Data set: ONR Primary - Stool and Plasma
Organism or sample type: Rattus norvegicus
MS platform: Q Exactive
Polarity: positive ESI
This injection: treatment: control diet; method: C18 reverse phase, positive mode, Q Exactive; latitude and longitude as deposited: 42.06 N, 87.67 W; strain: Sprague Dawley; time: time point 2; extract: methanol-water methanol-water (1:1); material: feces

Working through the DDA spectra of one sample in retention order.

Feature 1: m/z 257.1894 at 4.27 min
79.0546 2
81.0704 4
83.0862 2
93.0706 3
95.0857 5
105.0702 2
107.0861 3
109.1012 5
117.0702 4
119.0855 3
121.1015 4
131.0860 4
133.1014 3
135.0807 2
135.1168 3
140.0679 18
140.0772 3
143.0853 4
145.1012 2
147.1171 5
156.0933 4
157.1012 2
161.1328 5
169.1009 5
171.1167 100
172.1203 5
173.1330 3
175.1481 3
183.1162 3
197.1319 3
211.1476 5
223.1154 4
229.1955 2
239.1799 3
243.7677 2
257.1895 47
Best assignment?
Ion formula C18H25O+; adduct and structure open.
Peaks: 95.0857 = C7H11+ loss of C11H14O | 109.1012 = C8H13+ loss of C10H12O | 121.1015 = C9H13+ loss of C9H12O | 143.0853 = C11H11+ loss of C7H14O | 147.1171 = C11H15+ loss of C7H10O | 161.1328 = C12H17+ loss of C6H8O | 169.1009 = C13H13+ loss of C5H12O | 171.1167 = C13H15+ loss of C5H10O | 211.1476 = C16H19+ loss of C2H6O | 257.1895 = C18H25O+ precursor

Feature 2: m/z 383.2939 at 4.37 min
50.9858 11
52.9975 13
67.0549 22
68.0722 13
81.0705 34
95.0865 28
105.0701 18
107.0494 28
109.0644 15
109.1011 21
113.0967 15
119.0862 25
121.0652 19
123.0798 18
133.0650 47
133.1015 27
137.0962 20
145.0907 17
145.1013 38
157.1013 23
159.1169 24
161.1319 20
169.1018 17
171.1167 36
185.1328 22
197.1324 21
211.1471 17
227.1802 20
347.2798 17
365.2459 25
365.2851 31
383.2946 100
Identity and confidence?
Ion formula C26H39O2+; adduct and structure open.
Peaks: 67.0549 = C5H7+ | 81.0705 = C6H9+ | 95.0865 = C7H11+ | 105.0701 = C8H9+ | 107.0494 = C7H7O+ | 109.0644 = C7H9O+ | 109.1011 = C8H13+ | 113.0967 = C7H13O+ | 119.0862 = C9H11+ | 121.0652 = C8H9O+ | 123.0798 = C8H11O+ | 133.0650 = C9H9O+ | 133.1015 = C10H13+ | 137.0962 = C9H13O+ | 145.1013 = C11H13+ | 157.1013 = C12H13+ | 159.1169 = C12H15+ | 161.1319 = C12H17+ | 169.1018 = C13H13+ | 171.1167 = C13H15+ | 185.1328 = C14H17+ loss of C12H22O2 | 197.1324 = C15H17+ loss of C11H22O2 | 227.1802 = C17H23+ loss of C9H16O2 | 365.2851 = C26H37O+ loss of H2O | 383.2946 = C26H39O2+ precursor

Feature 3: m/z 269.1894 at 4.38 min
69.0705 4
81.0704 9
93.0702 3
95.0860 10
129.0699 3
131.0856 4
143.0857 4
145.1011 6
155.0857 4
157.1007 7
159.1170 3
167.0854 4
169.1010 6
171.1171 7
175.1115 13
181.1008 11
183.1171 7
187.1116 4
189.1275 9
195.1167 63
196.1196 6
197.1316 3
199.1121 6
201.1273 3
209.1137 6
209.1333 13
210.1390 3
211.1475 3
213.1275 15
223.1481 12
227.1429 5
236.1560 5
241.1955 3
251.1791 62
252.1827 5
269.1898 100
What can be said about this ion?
Ion formula C19H25O+; adduct and structure open.
Peaks: 69.0705 = C5H9+ | 81.0704 = C6H9+ loss of C13H16O | 93.0702 = C7H9+ loss of C12H16O | 95.0860 = C7H11+ loss of C12H14O | 129.0699 = C10H9+ loss of C9H16O | 131.0856 = C10H11+ loss of C9H14O | 143.0857 = C11H11+ loss of C8H14O | 145.1011 = C11H13+ loss of C8H12O | 155.0857 = C12H11+ loss of C7H14O | 157.1007 = C12H13+ loss of C7H12O | 159.1170 = C12H15+ loss of C7H10O | 167.0854 = C13H11+ loss of C6H14O | 169.1010 = C13H13+ loss of C6H12O | 171.1171 = C13H15+ loss of C6H10O | 175.1115 = C12H15O+ loss of C7H10 | 181.1008 = C14H13+ loss of C5H12O | 183.1171 = C14H15+ loss of C5H10O | 187.1116 = C13H15O+ loss of C6H10 | 189.1275 = C13H17O+ loss of C6H8 | 195.1167 = C15H15+ loss of C4H10O | 199.1121 = C14H15O+ loss of C5H10 | 201.1273 = C14H17O+ loss of C5H8 | 209.1333 = C16H17+ loss of C3H8O | 211.1475 = C16H19+ loss of C3H6O | 213.1275 = C15H17O+ loss of C4H8 | 223.1481 = C17H19+ loss of C2H6O | 227.1429 = C16H19O+ loss of C3H6 | 241.1955 = C18H25+ loss of CO | 251.1791 = C19H23+ loss of H2O | 269.1898 = C19H25O+ precursor

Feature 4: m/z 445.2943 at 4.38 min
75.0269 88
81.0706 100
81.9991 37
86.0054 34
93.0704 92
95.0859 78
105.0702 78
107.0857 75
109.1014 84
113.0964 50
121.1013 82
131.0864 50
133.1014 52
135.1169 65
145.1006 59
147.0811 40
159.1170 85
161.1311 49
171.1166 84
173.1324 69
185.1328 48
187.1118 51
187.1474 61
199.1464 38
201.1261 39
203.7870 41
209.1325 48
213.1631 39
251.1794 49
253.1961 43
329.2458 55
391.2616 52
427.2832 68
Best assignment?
Ion formula C27H41O5+; adduct and structure open.
Ranked candidates for C27H40O5 [M+H]+: calcitriol 26,23-lactone, C=C1C(=CC=C2CCCC3(C)C2CCC3C(C)CC2CC(C)(O)C(=O)O2)CC(O)CC1O 24% | C=C1CCC(O)CC1=CC=C1CCCC2(C)C1CCC2C(C)CC1CC(C)(O)C(=O)OO1 5% | C=C1CC(O)C(O)CC1=CC=C1CCCC2(C)C1CCC2C(C)CC1CC(C)(O)C(=O)O1 5% | C=C1C(=CC=C2CCCC3(C)C2CCC3C(C)CC2CC(C)C(=O)O2)CC(O)C(O)C1O 3% | other 63%
Peaks: 81.0706 = C6H9+ | 93.0704 = C7H9+ | 95.0859 = C7H11+ | 105.0702 = C8H9+ | 107.0857 = C8H11+ | 109.1014 = C8H13+ | 113.0964 = C7H13O+ | 121.1013 = C9H13+ | 131.0864 = C10H11+ | 133.1014 = C10H13+ | 135.1169 = C10H15+ | 145.1006 = C11H13+ | 147.0811 = C10H11O+ | 159.1170 = C12H15+ | 171.1166 = C13H15+ | 173.1324 = C13H17+ | 185.1328 = C14H17+ | 187.1118 = C13H15O+ | 187.1474 = C14H19+ | 209.1325 = C16H17+ | 213.1631 = C16H21+ | 251.1794 = C19H23+ loss of C8H18O5 | 253.1961 = C19H25+ loss of C8H16O5 | 427.2832 = C27H39O4+ loss of H2O

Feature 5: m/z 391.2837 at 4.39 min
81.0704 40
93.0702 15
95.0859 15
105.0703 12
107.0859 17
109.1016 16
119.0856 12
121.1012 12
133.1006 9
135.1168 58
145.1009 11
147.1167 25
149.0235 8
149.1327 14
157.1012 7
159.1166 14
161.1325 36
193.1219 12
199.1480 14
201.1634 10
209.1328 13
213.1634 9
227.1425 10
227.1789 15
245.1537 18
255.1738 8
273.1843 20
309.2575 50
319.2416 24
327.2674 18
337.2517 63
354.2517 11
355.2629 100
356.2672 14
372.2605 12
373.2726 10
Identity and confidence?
Ion formula C24H39O4+; adduct and structure open. Likely class: Steroids and steroid derivatives.
Peaks: 81.0704 = C6H9+ | 93.0702 = C7H9+ | 95.0859 = C7H11+ | 105.0703 = C8H9+ | 107.0859 = C8H11+ | 109.1016 = C8H13+ | 119.0856 = C9H11+ | 121.1012 = C9H13+ | 133.1006 = C10H13+ | 135.1168 = C10H15+ | 145.1009 = C11H13+ | 147.1167 = C11H15+ | 149.0235 = C8H5O3+ | 149.1327 = C11H17+ | 157.1012 = C12H13+ | 159.1166 = C12H15+ | 161.1325 = C12H17+ | 193.1219 = C12H17O2+ loss of C12H22O2 | 199.1480 = C15H19+ loss of C9H20O4 | 201.1634 = C15H21+ loss of C9H18O4 | 209.1328 = C16H17+ loss of C8H22O4 | 213.1634 = C16H21+ loss of C8H18O4 | 227.1789 = C17H23+ loss of C7H16O4 | 245.1537 = C16H21O2+ loss of C8H18O2 | 273.1843 = C18H25O2+ loss of C6H14O2 | 309.2575 = C23H33+ loss of CH6O4 | 319.2416 = C24H31+ loss of H8O4 | 327.2674 = C23H35O+ loss of CH2O2 + H2O | 337.2517 = C24H33O+ loss of 3 H2O | 355.2629 = C24H35O2+ loss of 2 H2O

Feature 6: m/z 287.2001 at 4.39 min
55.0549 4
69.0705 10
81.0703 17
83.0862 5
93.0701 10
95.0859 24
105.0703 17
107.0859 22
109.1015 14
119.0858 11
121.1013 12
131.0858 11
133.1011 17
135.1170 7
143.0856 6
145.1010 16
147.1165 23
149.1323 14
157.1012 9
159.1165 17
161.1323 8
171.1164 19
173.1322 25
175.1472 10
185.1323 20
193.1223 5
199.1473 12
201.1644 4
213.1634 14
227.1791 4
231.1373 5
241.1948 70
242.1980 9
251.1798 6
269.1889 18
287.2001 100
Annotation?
Ion formula C19H27O2+; adduct and structure open.
Peaks: 55.0549 = C4H7+ | 69.0705 = C5H9+ | 81.0703 = C6H9+ | 83.0862 = C6H11+ | 93.0701 = C7H9+ loss of C12H18O2 | 95.0859 = C7H11+ loss of C12H16O2 | 105.0703 = C8H9+ loss of C11H18O2 | 107.0859 = C8H11+ loss of C11H16O2 | 109.1015 = C8H13+ loss of C11H14O2 | 119.0858 = C9H11+ loss of C10H16O2 | 121.1013 = C9H13+ loss of C10H14O2 | 131.0858 = C10H11+ loss of C9H16O2 | 133.1011 = C10H13+ loss of C9H14O2 | 135.1170 = C10H15+ loss of C9H12O2 | 143.0856 = C11H11+ loss of C8H16O2 | 145.1010 = C11H13+ loss of C8H14O2 | 147.1165 = C11H15+ loss of C8H12O2 | 149.1323 = C11H17+ loss of C8H10O2 | 157.1012 = C12H13+ loss of C7H14O2 | 159.1165 = C12H15+ loss of C7H12O2 | 161.1323 = C12H17+ loss of C7H10O2 | 171.1164 = C13H15+ loss of C6H12O2 | 173.1322 = C13H17+ loss of C6H10O2 | 185.1323 = C14H17+ loss of C5H10O2 | 193.1223 = C12H17O2+ loss of C7H10 | 201.1644 = C15H21+ loss of C4H6O2 | 213.1634 = C16H21+ loss of C3H6O2 | 227.1791 = C17H23+ loss of C2H4O2 | 231.1373 = C15H19O2+ loss of C4H8 | 241.1948 = C18H25+ loss of CH2O2 | 251.1798 = C19H23+ loss of 2 H2O | 287.2001 = C19H27O2+ precursor

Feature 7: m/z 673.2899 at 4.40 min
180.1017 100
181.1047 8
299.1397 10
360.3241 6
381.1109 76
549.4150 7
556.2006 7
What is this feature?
Not annotated.

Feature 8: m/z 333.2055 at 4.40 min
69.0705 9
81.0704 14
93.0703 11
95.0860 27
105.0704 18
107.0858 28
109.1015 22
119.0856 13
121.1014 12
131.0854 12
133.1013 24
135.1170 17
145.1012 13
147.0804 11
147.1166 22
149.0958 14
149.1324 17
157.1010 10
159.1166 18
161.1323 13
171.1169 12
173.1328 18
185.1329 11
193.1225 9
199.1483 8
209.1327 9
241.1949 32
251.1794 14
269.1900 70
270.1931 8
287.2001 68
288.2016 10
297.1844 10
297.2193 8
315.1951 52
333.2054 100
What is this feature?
C20H29O4+; most likely C20H28O4 as [M+H]+. No structure assigned.
Peaks: 69.0705 = C5H9+ | 81.0704 = C6H9+ | 93.0703 = C7H9+ | 95.0860 = C7H11+ | 105.0704 = C8H9+ | 107.0858 = C8H11+ | 109.1015 = C8H13+ | 119.0856 = C9H11+ | 121.1014 = C9H13+ | 131.0854 = C10H11+ | 133.1013 = C10H13+ | 135.1170 = C10H15+ loss of C10H14O4 | 145.1012 = C11H13+ loss of C9H16O4 | 147.0804 = C10H11O+ loss of C10H18O3 | 147.1166 = C11H15+ loss of C9H14O4 | 149.0958 = C10H13O+ loss of C10H16O3 | 149.1324 = C11H17+ loss of C9H12O4 | 157.1010 = C12H13+ loss of C8H16O4 | 159.1166 = C12H15+ loss of C8H14O4 | 161.1323 = C12H17+ loss of C8H12O4 | 171.1169 = C13H15+ loss of C7H14O4 | 173.1328 = C13H17+ loss of C7H12O4 | 185.1329 = C14H17+ loss of C6H12O4 | 193.1225 = C12H17O2+ loss of C8H12O2 | 199.1483 = C15H19+ loss of C5H10O4 | 241.1949 = C18H25+ loss of C2H4O4 | 251.1794 = C19H23+ loss of CH6O4 | 269.1900 = C19H25O+ loss of CH2O2 + H2O | 287.2001 = C19H27O2+ loss of CH2O2 | 297.1844 = C20H25O2+ loss of 2 H2O | 315.1951 = C20H27O3+ loss of H2O | 333.2054 = C20H29O4+ precursor

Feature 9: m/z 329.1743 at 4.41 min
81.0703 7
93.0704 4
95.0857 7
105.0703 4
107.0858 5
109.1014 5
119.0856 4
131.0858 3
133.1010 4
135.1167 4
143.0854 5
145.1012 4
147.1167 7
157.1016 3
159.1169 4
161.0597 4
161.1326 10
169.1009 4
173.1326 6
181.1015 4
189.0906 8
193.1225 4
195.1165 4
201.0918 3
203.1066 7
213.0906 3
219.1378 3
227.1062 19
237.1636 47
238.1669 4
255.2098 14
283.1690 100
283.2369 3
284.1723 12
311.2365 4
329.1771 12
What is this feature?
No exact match. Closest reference: Gibberellin A12, C=C1CC23CC1CCC2C1(C)CCCC(C)(C(=O)O)C1C3C(=O)O ([M+H]+ 333.2060), shifted by -4.0313 (-H4). 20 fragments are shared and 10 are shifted. So [M+H]+ of C20H24O4. The scaffold is a hypothesis.
Peaks: 81.0703 = C6H9+ | 93.0704 = C7H9+ | 95.0857 = C7H11+ | 105.0703 = C8H9+ | 107.0858 = C8H11+ | 109.1014 = C8H13+ | 119.0856 = C9H11+ | 131.0858 = C10H11+ loss of C10H14O4 | 133.1010 = C10H13+ loss of C10H12O4 | 135.1167 = C10H15+ loss of C10H10O4 | 143.0854 = C11H11+ loss of C9H14O4 | 145.1012 = C11H13+ loss of C9H12O4 | 147.1167 = C11H15+ loss of C9H10O4 | 157.1016 = C12H13+ loss of C8H12O4 | 159.1169 = C12H15+ loss of C8H10O4 | 161.1326 = C12H17+ loss of C8H8O4 | 169.1009 = C13H13+ loss of C7H12O4 | 173.1326 = C13H17+ loss of C7H8O4 | 181.1015 = C14H13+ loss of C6H12O4 | 189.0906 = C12H13O2+ loss of C8H12O2 | 193.1225 = C12H17O2+ loss of C8H8O2 | 195.1165 = C15H15+ loss of C5H10O4 | 213.0906 = C14H13O2+ loss of C6H12O2 | 219.1378 = C14H19O2+ loss of C6H6O2 | 227.1062 = C15H15O2+ loss of C5H10O2 | 237.1636 = C18H21+ loss of C2H4O4 | 283.1690 = C19H23O2+ loss of CH2O2 | 329.1771 = C20H25O4+ precursor

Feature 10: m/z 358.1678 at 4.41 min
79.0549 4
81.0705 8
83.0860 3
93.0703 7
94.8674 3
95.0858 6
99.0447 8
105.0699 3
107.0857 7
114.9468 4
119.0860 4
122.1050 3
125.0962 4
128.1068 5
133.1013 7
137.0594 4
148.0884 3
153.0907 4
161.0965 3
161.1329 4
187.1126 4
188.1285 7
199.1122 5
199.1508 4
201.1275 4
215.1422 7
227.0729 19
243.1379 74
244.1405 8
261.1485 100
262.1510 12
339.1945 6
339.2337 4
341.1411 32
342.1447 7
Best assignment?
C17H28NO5S+; most likely C17H24O5S as [M+NH4]+. No structure assigned.
Peaks: 81.0705 = C6H9+ | 93.0703 = C7H9+ | 95.0858 = C7H11+ | 99.0447 = C5H7O2+ | 107.0857 = C8H11+ | 133.1013 = C10H13+ | 153.0907 = C9H13O2+ | 161.1329 = C12H17+ loss of C5H11NO5S | 188.1285 = C9H18NO3+ loss of C8H10O2S | 199.1122 = C14H15O+ loss of C3H13NO4S | 227.0729 = C11H15O3S+ loss of C6H13NO2 | 243.1379 = C16H19O2+ loss of CH9NO3S | 261.1485 = C16H21O3+ loss of CH7NO2S | 341.1411 = C17H25O5S+ loss of NH3

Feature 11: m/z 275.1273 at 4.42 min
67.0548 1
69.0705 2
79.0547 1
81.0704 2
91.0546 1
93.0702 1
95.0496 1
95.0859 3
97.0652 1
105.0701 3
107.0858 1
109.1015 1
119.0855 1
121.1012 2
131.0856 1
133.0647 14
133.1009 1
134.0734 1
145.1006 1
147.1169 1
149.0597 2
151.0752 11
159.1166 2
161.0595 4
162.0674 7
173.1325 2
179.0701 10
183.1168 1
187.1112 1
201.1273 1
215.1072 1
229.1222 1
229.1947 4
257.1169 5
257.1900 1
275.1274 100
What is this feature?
Ion formula C16H19O4+; adduct and structure open.
Peaks: 67.0548 = C5H7+ | 69.0705 = C5H9+ | 79.0547 = C6H7+ loss of C10H12O4 | 81.0704 = C6H9+ loss of C10H10O4 | 91.0546 = C7H7+ loss of C9H12O4 | 93.0702 = C7H9+ loss of C9H10O4 | 95.0496 = C6H7O+ loss of C10H12O3 | 95.0859 = C7H11+ loss of C9H8O4 | 97.0652 = C6H9O+ loss of C10H10O3 | 105.0701 = C8H9+ loss of C8H10O4 | 107.0858 = C8H11+ loss of C8H8O4 | 109.1015 = C8H13+ loss of C8H6O4 | 119.0855 = C9H11+ loss of C7H8O4 | 121.1012 = C9H13+ loss of C7H6O4 | 131.0856 = C10H11+ loss of C6H8O4 | 133.0647 = C9H9O+ loss of C7H10O3 | 133.1009 = C10H13+ loss of C6H6O4 | 145.1006 = C11H13+ loss of C5H6O4 | 147.1169 = C11H15+ loss of C5H4O4 | 149.0597 = C9H9O2+ loss of C7H10O2 | 151.0752 = C9H11O2+ loss of C7H8O2 | 159.1166 = C12H15+ loss of C4H4O4 | 161.0595 = C10H9O2+ loss of C6H10O2 | 162.0674 = C10H10O2+• | 173.1325 = C13H17+ loss of C3H2O4 | 179.0701 = C10H11O3+ loss of C6H8O | 183.1168 = C14H15+ loss of C2H4O4 | 187.1112 = C13H15O+ loss of C3H4O3 | 201.1273 = C14H17O+ loss of C2H2O3 | 215.1072 = C14H15O2+ loss of C2H4O2 | 229.1222 = C15H17O2+ loss of CH2O2 | 257.1169 = C16H17O3+ loss of H2O | 275.1274 = C16H19O4+ precursor

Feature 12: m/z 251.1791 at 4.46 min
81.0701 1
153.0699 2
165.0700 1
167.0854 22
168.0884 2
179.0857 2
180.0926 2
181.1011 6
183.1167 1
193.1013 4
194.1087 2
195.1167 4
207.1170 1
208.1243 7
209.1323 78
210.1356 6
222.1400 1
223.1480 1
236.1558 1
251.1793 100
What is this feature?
Ion formula C19H23+; adduct and structure open.
Peaks: 167.0854 = C13H11+ loss of C6H12 | 181.1011 = C14H13+ loss of C5H10 | 193.1013 = C15H13+ loss of C4H10 | 195.1167 = C15H15+ loss of C4H8 | 209.1323 = C16H17+ loss of C3H6 | 251.1793 = C19H23+ precursor

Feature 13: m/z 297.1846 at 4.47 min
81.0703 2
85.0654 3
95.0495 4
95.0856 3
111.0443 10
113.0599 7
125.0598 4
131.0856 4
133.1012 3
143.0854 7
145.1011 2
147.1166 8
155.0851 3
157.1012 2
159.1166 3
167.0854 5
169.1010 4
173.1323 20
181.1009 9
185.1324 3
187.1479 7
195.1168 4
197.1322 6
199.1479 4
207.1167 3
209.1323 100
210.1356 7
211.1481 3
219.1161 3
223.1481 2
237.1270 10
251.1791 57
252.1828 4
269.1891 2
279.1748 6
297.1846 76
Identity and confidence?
Ion formula C20H25O2+; adduct and structure open.
Peaks: 95.0495 = C6H7O+ | 111.0443 = C6H7O2+ loss of C14H18 | 113.0599 = C6H9O2+ loss of C14H16 | 125.0598 = C7H9O2+ loss of C13H16 | 131.0856 = C10H11+ loss of C10H14O2 | 143.0854 = C11H11+ loss of C9H14O2 | 147.1166 = C11H15+ loss of C9H10O2 | 167.0854 = C13H11+ loss of C7H14O2 | 169.1010 = C13H13+ loss of C7H12O2 | 173.1323 = C13H17+ loss of C7H8O2 | 181.1009 = C14H13+ loss of C6H12O2 | 187.1479 = C14H19+ loss of C6H6O2 | 197.1322 = C15H17+ loss of C5H8O2 | 209.1323 = C16H17+ loss of C4H8O2 | 237.1270 = C17H17O+ loss of C3H8O | 251.1791 = C19H23+ loss of CH2O2 | 279.1748 = C20H23O+ loss of H2O | 297.1846 = C20H25O2+ precursor

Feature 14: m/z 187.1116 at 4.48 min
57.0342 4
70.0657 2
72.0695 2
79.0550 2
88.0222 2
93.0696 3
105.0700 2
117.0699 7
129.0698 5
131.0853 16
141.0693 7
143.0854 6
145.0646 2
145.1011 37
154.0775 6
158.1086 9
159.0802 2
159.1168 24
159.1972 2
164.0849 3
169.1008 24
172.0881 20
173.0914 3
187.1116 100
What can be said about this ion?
Ion formula C13H15O+; adduct and structure open.
Peaks: 57.0342 = C3H5O+ loss of C10H10 | 79.0550 = C6H7+ loss of C7H8O | 93.0696 = C7H9+ loss of C6H6O | 105.0700 = C8H9+ loss of C5H6O | 117.0699 = C9H9+ loss of C4H6O | 129.0698 = C10H9+ loss of C3H6O | 131.0853 = C10H11+ loss of C3H4O | 141.0693 = C11H9+ loss of C2H6O | 143.0854 = C11H11+ loss of C2H4O | 145.0646 = C10H9O+ loss of C3H6 | 145.1011 = C11H13+ loss of C2H2O | 154.0775 = C12H10+• | 158.1086 = C12H14+• | 159.0802 = C11H11O+ loss of C2H4 | 159.1168 = C12H15+ loss of CO | 169.1008 = C13H13+ loss of H2O | 172.0881 = C12H12O+• | 187.1116 = C13H15O+ precursor

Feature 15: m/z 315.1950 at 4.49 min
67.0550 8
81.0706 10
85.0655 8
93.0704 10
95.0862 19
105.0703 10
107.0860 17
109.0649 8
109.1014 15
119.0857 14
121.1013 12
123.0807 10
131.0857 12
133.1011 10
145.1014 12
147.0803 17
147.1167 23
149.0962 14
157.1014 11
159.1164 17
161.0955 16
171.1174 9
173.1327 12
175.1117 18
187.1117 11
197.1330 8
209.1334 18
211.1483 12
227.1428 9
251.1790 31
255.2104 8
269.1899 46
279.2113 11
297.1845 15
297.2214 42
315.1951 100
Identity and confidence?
Ion formula C20H27O3+; adduct and structure open.
Ranked candidates: CC(C)(O)c1ccc2c(c1)C(O)CC1C(C)(C(=O)O)CCCC21C as [M+H-H2O]+ 8% | CC(C)c1ccc2c(c1)C(=O)CC1C(C)(C(=O)O)CCCC21C as [M+H]+ 5% | CC(C)c1ccc2c(c1)C(OO)CC1C(C)(C(=O)O)CCCC21C as [M+H-H2O]+ 5% | other 82%
Peaks: 67.0550 = C5H7+ | 81.0706 = C6H9+ | 85.0655 = C5H9O+ | 93.0704 = C7H9+ | 95.0862 = C7H11+ | 105.0703 = C8H9+ | 107.0860 = C8H11+ | 109.0649 = C7H9O+ | 109.1014 = C8H13+ | 119.0857 = C9H11+ loss of C11H16O3 | 121.1013 = C9H13+ loss of C11H14O3 | 123.0807 = C8H11O+ loss of C12H16O2 | 131.0857 = C10H11+ loss of C10H16O3 | 133.1011 = C10H13+ loss of C10H14O3 | 145.1014 = C11H13+ loss of C9H14O3 | 147.0803 = C10H11O+ loss of C10H16O2 | 147.1167 = C11H15+ loss of C9H12O3 | 149.0962 = C10H13O+ loss of C10H14O2 | 157.1014 = C12H13+ loss of C8H14O3 | 159.1164 = C12H15+ loss of C8H12O3 | 161.0955 = C11H13O+ loss of C9H14O2 | 171.1174 = C13H15+ loss of C7H12O3 | 173.1327 = C13H17+ loss of C7H10O3 | 175.1117 = C12H15O+ loss of C8H12O2 | 187.1117 = C13H15O+ loss of C7H12O2 | 197.1330 = C15H17+ loss of C5H10O3 | 209.1334 = C16H17+ loss of C4H10O3 | 211.1483 = C16H19+ loss of C4H8O3 | 227.1428 = C16H19O+ loss of C4H8O2 | 251.1790 = C19H23+ loss of CH2O2 + H2O | 269.1899 = C19H25O+ loss of CH2O2 | 297.1845 = C20H25O2+ loss of H2O | 315.1951 = C20H27O3+ precursor

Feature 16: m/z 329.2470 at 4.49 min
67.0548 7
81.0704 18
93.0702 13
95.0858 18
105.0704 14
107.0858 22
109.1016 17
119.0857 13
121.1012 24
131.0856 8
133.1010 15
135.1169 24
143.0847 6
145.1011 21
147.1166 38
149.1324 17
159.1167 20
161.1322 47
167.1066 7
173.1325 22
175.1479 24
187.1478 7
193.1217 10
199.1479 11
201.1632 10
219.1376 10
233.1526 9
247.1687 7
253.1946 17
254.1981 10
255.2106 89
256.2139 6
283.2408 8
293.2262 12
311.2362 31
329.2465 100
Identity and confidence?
Ion formula C22H33O2+; adduct and structure open. Likely class: Steroids and steroid derivatives. Possibly formed in the source.
Peaks: 67.0548 = C5H7+ | 81.0704 = C6H9+ | 93.0702 = C7H9+ | 95.0858 = C7H11+ | 105.0704 = C8H9+ | 107.0858 = C8H11+ | 109.1016 = C8H13+ | 119.0857 = C9H11+ | 121.1012 = C9H13+ | 131.0856 = C10H11+ loss of C12H22O2 | 133.1010 = C10H13+ loss of C12H20O2 | 135.1169 = C10H15+ loss of C12H18O2 | 143.0847 = C11H11+ loss of C11H22O2 | 145.1011 = C11H13+ loss of C11H20O2 | 147.1166 = C11H15+ loss of C11H18O2 | 149.1324 = C11H17+ loss of C11H16O2 | 159.1167 = C12H15+ loss of C10H18O2 | 161.1322 = C12H17+ loss of C10H16O2 | 167.1066 = C10H15O2+ loss of C12H18 | 173.1325 = C13H17+ loss of C9H16O2 | 175.1479 = C13H19+ loss of C9H14O2 | 187.1478 = C14H19+ loss of C8H14O2 | 193.1217 = C12H17O2+ loss of C10H16 | 199.1479 = C15H19+ loss of C7H14O2 | 201.1632 = C15H21+ loss of C7H12O2 | 219.1376 = C14H19O2+ loss of C8H14 | 247.1687 = C16H23O2+ loss of C6H10 | 253.1946 = C19H25+ loss of C3H8O2 | 255.2106 = C19H27+ loss of C3H6O2 | 293.2262 = C22H29+ loss of 2 H2O | 311.2362 = C22H31O+ loss of H2O | 329.2465 = C22H33O2+ precursor

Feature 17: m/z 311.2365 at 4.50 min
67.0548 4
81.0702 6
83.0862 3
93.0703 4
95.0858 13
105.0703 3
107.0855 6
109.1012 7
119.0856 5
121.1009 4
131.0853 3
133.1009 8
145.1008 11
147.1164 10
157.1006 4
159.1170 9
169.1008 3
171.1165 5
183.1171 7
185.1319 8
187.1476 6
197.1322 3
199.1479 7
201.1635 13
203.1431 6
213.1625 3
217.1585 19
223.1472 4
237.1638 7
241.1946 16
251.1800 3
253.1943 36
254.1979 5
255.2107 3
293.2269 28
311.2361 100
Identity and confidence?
Ion formula C22H31O+; adduct and structure open.
Ranked candidates for C22H32O2 [M+H-H2O]+: CC(C=O)C1CCC2C3=CC=C4CC(O)CCC4(C)C3CCC21C 30% | CC#CC1(O)CCC2C3CCC4CC(=O)CCC4(C)C3CCC21C 3% | other 67%
Peaks: 67.0548 = C5H7+ | 81.0702 = C6H9+ | 83.0862 = C6H11+ | 93.0703 = C7H9+ | 95.0858 = C7H11+ | 105.0703 = C8H9+ | 107.0855 = C8H11+ | 109.1012 = C8H13+ | 119.0856 = C9H11+ loss of C13H20O | 121.1009 = C9H13+ loss of C13H18O | 131.0853 = C10H11+ loss of C12H20O | 133.1009 = C10H13+ loss of C12H18O | 145.1008 = C11H13+ loss of C11H18O | 147.1164 = C11H15+ loss of C11H16O | 157.1006 = C12H13+ loss of C10H18O | 159.1170 = C12H15+ loss of C10H16O | 169.1008 = C13H13+ loss of C9H18O | 171.1165 = C13H15+ loss of C9H16O | 183.1171 = C14H15+ loss of C8H16O | 185.1319 = C14H17+ loss of C8H14O | 187.1476 = C14H19+ loss of C8H12O | 197.1322 = C15H17+ loss of C7H14O | 199.1479 = C15H19+ loss of C7H12O | 201.1635 = C15H21+ loss of C7H10O | 203.1431 = C14H19O+ loss of C8H12 | 217.1585 = C15H21O+ loss of C7H10 | 237.1638 = C18H21+ loss of C4H10O | 241.1946 = C18H25+ loss of C4H6O | 251.1800 = C19H23+ loss of C3H8O | 253.1943 = C19H25+ loss of C3H6O | 255.2107 = C19H27+ loss of C3H4O | 293.2269 = C22H29+ loss of H2O | 311.2361 = C22H31O+ precursor

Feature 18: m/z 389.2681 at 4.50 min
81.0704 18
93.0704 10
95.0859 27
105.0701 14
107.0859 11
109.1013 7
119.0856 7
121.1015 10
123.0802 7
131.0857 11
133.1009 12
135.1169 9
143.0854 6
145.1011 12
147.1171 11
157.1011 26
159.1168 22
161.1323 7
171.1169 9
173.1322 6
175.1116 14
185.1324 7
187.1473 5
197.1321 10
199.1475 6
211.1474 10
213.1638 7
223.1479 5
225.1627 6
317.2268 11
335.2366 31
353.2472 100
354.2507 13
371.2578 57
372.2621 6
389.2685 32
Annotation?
Ion formula C24H37O4+; adduct and structure open. Likely class: Steroids and steroid derivatives.
Peaks: 81.0704 = C6H9+ | 93.0704 = C7H9+ | 95.0859 = C7H11+ | 105.0701 = C8H9+ | 107.0859 = C8H11+ | 109.1013 = C8H13+ | 119.0856 = C9H11+ | 121.1015 = C9H13+ | 123.0802 = C8H11O+ | 131.0857 = C10H11+ | 133.1009 = C10H13+ | 135.1169 = C10H15+ | 143.0854 = C11H11+ | 145.1011 = C11H13+ | 147.1171 = C11H15+ | 157.1011 = C12H13+ | 159.1168 = C12H15+ | 161.1323 = C12H17+ | 171.1169 = C13H15+ | 173.1322 = C13H17+ | 175.1116 = C12H15O+ | 185.1324 = C14H17+ | 187.1473 = C14H19+ | 197.1321 = C15H17+ loss of C9H20O4 | 199.1475 = C15H19+ loss of C9H18O4 | 211.1474 = C16H19+ loss of C8H18O4 | 213.1638 = C16H21+ loss of C8H16O4 | 317.2268 = C24H29+ loss of H8O4 | 335.2366 = C24H31O+ loss of 3 H2O | 353.2472 = C24H33O2+ loss of 2 H2O | 371.2578 = C24H35O3+ loss of H2O | 389.2685 = C24H37O4+ precursor
